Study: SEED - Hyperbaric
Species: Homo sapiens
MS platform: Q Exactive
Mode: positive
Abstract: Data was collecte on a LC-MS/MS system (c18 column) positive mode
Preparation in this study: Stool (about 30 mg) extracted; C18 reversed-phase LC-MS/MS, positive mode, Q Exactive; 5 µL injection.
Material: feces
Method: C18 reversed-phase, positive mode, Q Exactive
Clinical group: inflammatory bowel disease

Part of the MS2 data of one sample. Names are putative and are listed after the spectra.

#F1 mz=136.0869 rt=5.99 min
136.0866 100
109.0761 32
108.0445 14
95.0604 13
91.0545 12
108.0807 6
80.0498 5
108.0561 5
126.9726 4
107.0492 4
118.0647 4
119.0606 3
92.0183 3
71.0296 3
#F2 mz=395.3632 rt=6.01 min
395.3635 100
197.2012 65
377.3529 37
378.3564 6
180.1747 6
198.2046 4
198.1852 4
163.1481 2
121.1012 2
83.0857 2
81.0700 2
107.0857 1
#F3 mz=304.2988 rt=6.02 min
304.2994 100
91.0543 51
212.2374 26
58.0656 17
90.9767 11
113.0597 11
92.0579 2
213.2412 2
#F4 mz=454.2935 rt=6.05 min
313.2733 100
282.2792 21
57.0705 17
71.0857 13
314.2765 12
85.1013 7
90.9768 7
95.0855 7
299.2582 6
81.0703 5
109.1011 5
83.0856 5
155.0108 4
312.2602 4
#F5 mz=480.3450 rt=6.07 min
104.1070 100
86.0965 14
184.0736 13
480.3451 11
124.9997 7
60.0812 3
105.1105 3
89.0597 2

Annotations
F1 (136.0869): Composition C7H10N3+; not identified further. (p = 0.95).
Fragment ions: 136.0866: C7H10N3+ precursor | 119.0606: C7H7N2+ | 109.0761: C6H9N2+ | 108.0561: C5H6N3+ | 95.0604: C5H7N2+ | 80.0498: C5H6N+
F2 (395.3632): Best ion formula, uncertain: C24H47N2O2+. (p = 0.78).
Fragment ions: 395.3635: C24H47N2O2+ precursor | 377.3529: C24H45N2O+ | 198.1852: C12H24NO+ | 197.2012: C12H25N2+ | 180.1747: C12H22N+
F3 (304.2988): Benzododecinium, CCCCCCCCCCCC[N+](C)(C)Cc1ccccc1 or a close isomer (C21H38N, [M]+). (p = 0.95).
Fragment ions: 304.2994: C21H38N+ precursor | 212.2374: C14H30N+ | 91.0543: C7H7+ | 58.0656: C3H8N+
Structure candidates for C21H38N [M]+, most likely first: Benzododecinium, CCCCCCCCCCCC[N+](C)(C)Cc1ccccc1, p=95% | not listed, p=5%
F4 (454.2935): Lipid: LPE 16:0 (C21H44NO7P, [M+H]+). The spectrum gives chain length, not branching or attachment site.
Fragment ions: 313.2733: C19H37O3+ | 299.2582: C18H35O3+ | 282.2792: C18H36NO+ | 109.1011: C8H13+ | 95.0855: C7H11+ | 85.1013: C6H13+ | 83.0856: C6H11+ | 81.0703: C6H9+ | 71.0857: C5H11+ | 57.0705: C4H9+
F5 (480.3450): Composition C24H51NO6P+; not identified further. Class: Glycerophospholipids. (p = 1.00).
Fragment ions: 480.3451: C24H51NO6P+ precursor | 184.0736: C5H15NO4P+ | 124.9997: C2H6O4P+ | 104.1070: C5H14NO+ | 86.0965: C5H12N+
